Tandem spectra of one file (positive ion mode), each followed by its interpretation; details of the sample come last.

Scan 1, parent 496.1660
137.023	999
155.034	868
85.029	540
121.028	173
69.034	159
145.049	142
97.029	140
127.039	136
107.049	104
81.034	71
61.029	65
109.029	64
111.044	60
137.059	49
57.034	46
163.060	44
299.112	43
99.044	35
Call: Fragment formulas: 155.034 C7H7O4+, 137.023 C7H5O3+. Likely formula C19H26O14 ([M+NH4]+, ion C19H30NO14+). Collision energy 27.5.

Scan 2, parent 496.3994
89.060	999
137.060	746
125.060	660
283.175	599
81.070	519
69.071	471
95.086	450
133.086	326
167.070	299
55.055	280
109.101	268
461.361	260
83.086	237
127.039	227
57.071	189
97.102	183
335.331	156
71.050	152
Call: Fragment formulas: 137.060 C8H9O2+, 125.060 C7H9O2+, 81.070 C6H9+, 69.071 C5H9+. Likely formula C29H50O5 ([M+NH4]+, ion C29H54NO5+). Collision energy 27.5.

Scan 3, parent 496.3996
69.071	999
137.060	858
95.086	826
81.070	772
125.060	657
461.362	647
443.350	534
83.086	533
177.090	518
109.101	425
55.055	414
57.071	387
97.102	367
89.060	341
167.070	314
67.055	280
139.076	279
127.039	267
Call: Fragment formulas: 461.362 C29H49O4+, 137.060 C8H9O2+, 125.060 C7H9O2+, 95.086 C7H11+, 81.070 C6H9+, 69.071 C5H9+. Likely formula C29H50O5 ([M+NH4]+, ion C29H54NO5+). Collision energy 27.5.

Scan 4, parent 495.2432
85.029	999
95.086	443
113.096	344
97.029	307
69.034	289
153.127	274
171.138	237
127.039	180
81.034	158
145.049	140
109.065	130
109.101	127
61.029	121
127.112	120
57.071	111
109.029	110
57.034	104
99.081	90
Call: Fragments: 153.127 C10H17O+, 113.096 C7H13O+, 97.029 C5H5O2+, 95.086 C7H11+, 85.029 C4H5O2+, 69.034 C4H5O+. Composition C22H39O12+; not identified further. Collision energy 27.5.

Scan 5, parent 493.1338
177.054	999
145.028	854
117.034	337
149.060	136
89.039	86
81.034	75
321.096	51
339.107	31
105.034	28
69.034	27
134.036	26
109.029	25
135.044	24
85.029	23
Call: Peaks explained: 177.054 C10H9O3+, 145.028 C9H5O2+, 117.034 C8H5O+. Composition C23H25O12+; not identified further. Collision energy 27.5.

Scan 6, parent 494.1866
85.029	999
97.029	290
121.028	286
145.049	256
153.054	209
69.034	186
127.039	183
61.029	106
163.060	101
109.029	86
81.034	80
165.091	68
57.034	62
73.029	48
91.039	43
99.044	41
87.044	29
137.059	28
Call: Fragments: 145.049 C6H9O4+, 121.028 C7H5O2+, 97.029 C5H5O2+, 85.029 C4H5O2+. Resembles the [M+NH4]+ spectrum of a known compound (COC(=O)c1ccccc1OC1OC(CO)C(O)C(O)C1OC1OC(C)C(O)C(O)C1O, m/z 478.1919); the precursor differs by +O. That gives C20H28O13 ([M+NH4]+). The scaffold is a hypothesis. Collision energy 27.5.

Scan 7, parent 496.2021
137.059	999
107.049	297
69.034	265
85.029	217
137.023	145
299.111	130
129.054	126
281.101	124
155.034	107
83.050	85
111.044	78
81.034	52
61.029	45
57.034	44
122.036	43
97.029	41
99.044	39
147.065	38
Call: Assigned ions: 137.059 C8H9O2+, 107.049 C7H7O+, 69.034 C4H5O+. Likely formula C20H30O13 ([M+NH4]+, ion C20H34NO13+). Collision energy 27.5.

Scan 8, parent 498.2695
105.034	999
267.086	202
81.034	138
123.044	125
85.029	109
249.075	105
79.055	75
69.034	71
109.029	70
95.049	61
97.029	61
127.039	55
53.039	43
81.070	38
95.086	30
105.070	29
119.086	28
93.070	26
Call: Fragment formulas: 267.086 C13H15O6+, 105.034 C7H5O+. Likely formula C25H36O9 ([M+NH4]+, ion C25H40NO9+). Collision energy 27.5.

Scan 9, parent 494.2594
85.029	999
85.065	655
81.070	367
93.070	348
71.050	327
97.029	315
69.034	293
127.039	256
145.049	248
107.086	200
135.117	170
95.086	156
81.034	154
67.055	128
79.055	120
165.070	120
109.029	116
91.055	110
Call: Likely formula C22H36O11 ([M+NH4]+, ion C22H40NO11+). Collision energy 27.5.

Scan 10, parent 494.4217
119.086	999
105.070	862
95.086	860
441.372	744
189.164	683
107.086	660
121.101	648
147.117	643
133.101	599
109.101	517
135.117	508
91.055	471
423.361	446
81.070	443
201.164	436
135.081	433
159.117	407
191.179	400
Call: Main product ions: 119.086 C9H11+, 105.070 C8H9+, 95.086 C7H11+. Likely formula C30H52O4 ([M+NH4]+, ion C30H56NO4+). Likely class: Prenol lipids. Collision energy 27.5.

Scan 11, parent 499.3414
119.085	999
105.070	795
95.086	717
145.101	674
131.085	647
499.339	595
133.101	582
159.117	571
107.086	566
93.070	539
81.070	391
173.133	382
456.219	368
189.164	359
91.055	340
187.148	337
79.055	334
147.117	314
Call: Assigned ions: 119.085 C9H11+, 105.070 C8H9+. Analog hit: Alisol F 24-acetate | CC(=O)OC(C1CC(C)C2=C3CC(O)C4C5(C)CCC(=O)C(C)(C)C5CCC4(C)C3(C)CC2O1)C(C)(C)O | [M+H-H2O]+ | delta -14.0157 | -CH2. Ion formula C31H47O5+. Treat the relationship as a lead only. Collision energy 27.5.

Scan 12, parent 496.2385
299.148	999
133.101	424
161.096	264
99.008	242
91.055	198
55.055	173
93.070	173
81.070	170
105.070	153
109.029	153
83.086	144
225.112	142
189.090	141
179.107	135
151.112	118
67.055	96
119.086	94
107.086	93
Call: Fragment formulas: 299.148 C15H23O6+, 161.096 C11H13O+, 133.101 C10H13+, 99.008 C4H3O3+, 91.055 C7H7+, 55.055 C4H7+. Likely formula C21H34O12 ([M+NH4]+, ion C21H38NO12+). Collision energy 27.5.

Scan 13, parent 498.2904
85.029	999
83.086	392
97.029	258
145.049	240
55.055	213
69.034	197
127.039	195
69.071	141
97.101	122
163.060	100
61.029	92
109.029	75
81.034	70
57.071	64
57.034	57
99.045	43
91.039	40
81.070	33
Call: Peaks explained: 85.029 C4H5O2+, 83.086 C6H11+. Likely formula C22H40O11 ([M+NH4]+, ion C22H44NO11+). Collision energy 27.5.
Chance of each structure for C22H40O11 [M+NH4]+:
  CC(C)=CCCC(C)CCOC1OC(CO)C(OC2OC(CO)C(O)C(O)C2O)C(O)C1O: 8%
  CC1CCC(C(C)C)C(OC2OC(CO)C(O)C(O)C2OC2OC(CO)C(O)C(O)C2O)C1: 4%
  none of these: 88%

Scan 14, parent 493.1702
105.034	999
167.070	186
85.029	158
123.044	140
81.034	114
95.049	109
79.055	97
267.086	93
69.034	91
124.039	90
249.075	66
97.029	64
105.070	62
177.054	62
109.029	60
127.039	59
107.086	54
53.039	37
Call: Fragments: 167.070 C9H11O3+, 123.044 C7H7O2+, 105.034 C7H5O+, 85.029 C4H5O2+. Composition C24H29O11+; not identified further. Collision energy 27.5.

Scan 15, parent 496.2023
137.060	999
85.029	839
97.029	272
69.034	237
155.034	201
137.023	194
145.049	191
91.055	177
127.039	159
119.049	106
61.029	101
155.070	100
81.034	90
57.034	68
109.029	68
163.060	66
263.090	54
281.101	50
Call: Main product ions: 155.034 C7H7O4+, 145.049 C6H9O4+, 137.060 C8H9O2+, 97.029 C5H5O2+, 85.029 C4H5O2+, 69.034 C4H5O+. Level 3: related to the [M+NH4]+ ion of Benzyl gentiobioside, OCC1OC(OCC2OC(OCc3ccccc3)C(O)C(O)C2O)C(O)C(O)C1O, with +CH2O2 (+46.0055 Da). That gives C20H30O13 ([M+NH4]+). The scaffold is a hypothesis. Collision energy 27.5.

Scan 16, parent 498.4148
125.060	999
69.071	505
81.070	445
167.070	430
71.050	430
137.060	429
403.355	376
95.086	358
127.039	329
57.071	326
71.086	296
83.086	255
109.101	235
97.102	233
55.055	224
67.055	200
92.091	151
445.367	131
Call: Fragments: 167.070 C9H11O3+, 137.060 C8H9O2+, 125.060 C7H9O2+, 81.070 C6H9+, 71.050 C4H7O+, 69.071 C5H9+. Likely formula C29H52O5 ([M+NH4]+, ion C29H56NO5+). Collision energy 27.5.

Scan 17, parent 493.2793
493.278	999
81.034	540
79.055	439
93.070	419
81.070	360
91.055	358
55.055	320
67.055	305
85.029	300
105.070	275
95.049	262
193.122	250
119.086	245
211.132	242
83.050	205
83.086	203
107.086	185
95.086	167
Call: Main product ions: 93.070 C7H9+, 91.055 C7H7+, 81.070 C6H9+, 81.034 C5H5O+, 79.055 C6H7+, 55.055 C4H7+. Best ion formula, uncertain: C27H41O8+. Collision energy 27.5.

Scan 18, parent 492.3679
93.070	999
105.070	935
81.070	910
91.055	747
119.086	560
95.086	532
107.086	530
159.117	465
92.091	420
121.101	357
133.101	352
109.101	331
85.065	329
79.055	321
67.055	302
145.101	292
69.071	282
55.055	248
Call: Likely formula C29H46O5 ([M+NH4]+, ion C29H50NO5+). Collision energy 27.5.

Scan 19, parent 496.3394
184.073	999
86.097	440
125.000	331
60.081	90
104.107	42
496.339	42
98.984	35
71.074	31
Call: Main product ions: 184.073 C5H15NO4P+, 125.000 C2H6O4P+, 104.107 C5H14NO+, 86.097 C5H12N+, 60.081 C3H10N+. lysophosphatidylcholine; LPC 16:0; C24H50NO7P; [M+H]+. Branching and the place of the chain on the backbone are not determined. Collision energy 27.5.

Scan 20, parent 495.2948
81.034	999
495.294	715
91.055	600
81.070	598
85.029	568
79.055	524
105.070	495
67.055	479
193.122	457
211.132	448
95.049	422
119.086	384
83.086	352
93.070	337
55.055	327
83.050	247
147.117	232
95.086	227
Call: Assigned ions: 105.070 C8H9+, 91.055 C7H7+, 85.029 C4H5O2+, 81.070 C6H9+, 81.034 C5H5O+, 79.055 C6H7+. Best ion formula, uncertain: C27H43O8+. Collision energy 27.5.

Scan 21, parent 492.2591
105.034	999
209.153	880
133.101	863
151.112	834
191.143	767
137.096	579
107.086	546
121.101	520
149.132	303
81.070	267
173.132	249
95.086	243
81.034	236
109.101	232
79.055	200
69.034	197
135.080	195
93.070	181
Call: Peaks explained: 209.153 C13H21O2+, 105.034 C7H5O+. Likely formula C26H34O8 ([M+NH4]+, ion C26H38NO8+). Collision energy 27.5.

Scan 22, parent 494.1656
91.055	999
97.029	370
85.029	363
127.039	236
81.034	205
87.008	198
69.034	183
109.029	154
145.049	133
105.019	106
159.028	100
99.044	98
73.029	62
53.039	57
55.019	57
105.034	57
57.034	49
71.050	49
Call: Likely formula C23H24O11 ([M+NH4]+, ion C23H28NO11+). Collision energy 27.5.

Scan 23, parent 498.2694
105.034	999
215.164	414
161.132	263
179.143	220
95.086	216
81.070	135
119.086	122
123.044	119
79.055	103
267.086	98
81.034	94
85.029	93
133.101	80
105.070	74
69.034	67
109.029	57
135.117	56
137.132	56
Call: Likely formula C25H36O9 ([M+NH4]+, ion C25H40NO9+). Collision energy 27.5.

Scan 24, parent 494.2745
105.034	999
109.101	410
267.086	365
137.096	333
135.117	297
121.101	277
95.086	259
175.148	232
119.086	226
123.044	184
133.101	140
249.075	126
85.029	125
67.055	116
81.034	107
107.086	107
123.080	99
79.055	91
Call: Assigned ions: 267.086 C13H15O6+, 137.096 C9H13O+, 135.117 C10H15+, 121.101 C9H13+, 109.101 C8H13+, 105.034 C7H5O+. Likely formula C26H36O8 ([M+NH4]+, ion C26H40NO8+). Collision energy 27.5.

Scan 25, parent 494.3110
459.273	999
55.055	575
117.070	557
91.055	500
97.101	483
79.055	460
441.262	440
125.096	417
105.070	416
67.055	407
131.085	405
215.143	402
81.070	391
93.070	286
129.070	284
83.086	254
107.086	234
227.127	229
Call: Peaks explained: 459.273 C27H39O6+, 117.070 C9H9+, 97.101 C7H13+, 91.055 C7H7+, 79.055 C6H7+, 55.055 C4H7+. Likely formula C27H40O7 ([M+NH4]+, ion C27H44NO7+). Collision energy 27.5.

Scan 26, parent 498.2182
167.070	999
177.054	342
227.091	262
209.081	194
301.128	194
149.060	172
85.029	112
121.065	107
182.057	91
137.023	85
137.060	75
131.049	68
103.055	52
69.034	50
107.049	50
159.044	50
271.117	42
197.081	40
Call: Main product ions: 227.091 C11H15O5+, 209.081 C11H13O4+, 177.054 C10H9O3+, 167.070 C9H11O3+. Likely formula C20H32O13 ([M+NH4]+, ion C20H36NO13+). Collision energy 27.5.

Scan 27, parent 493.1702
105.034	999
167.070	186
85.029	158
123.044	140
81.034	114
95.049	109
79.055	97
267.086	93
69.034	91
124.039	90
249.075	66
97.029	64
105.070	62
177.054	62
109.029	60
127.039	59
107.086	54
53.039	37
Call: Fragments: 167.070 C9H11O3+, 123.044 C7H7O2+, 105.034 C7H5O+, 85.029 C4H5O2+. Composition C24H29O11+; not identified further. Collision energy 27.5.

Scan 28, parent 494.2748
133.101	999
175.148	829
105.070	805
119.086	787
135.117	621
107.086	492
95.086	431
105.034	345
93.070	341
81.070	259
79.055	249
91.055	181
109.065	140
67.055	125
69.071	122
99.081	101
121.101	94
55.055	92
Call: Assigned ions: 175.148 C13H19+, 133.101 C10H13+, 119.086 C9H11+, 105.070 C8H9+. Likely formula C26H36O8 ([M+NH4]+, ion C26H40NO8+). Collision energy 27.5.

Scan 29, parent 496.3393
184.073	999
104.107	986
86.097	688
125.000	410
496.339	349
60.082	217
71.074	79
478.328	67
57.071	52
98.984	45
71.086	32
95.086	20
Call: Fragments: 184.073 C5H15NO4P+, 104.107 C5H14NO+. Level 3: LPC 16:0 | C24H50NO7P | [M+H]+. The spectrum gives chain length, not branching or attachment site. Collision energy 27.5.

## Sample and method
Organism listed for the study: Prunus persica
MS platform: Q Exactive
Project: Reference metabolome of Prunus persica, several tissues, redundant spectra removed
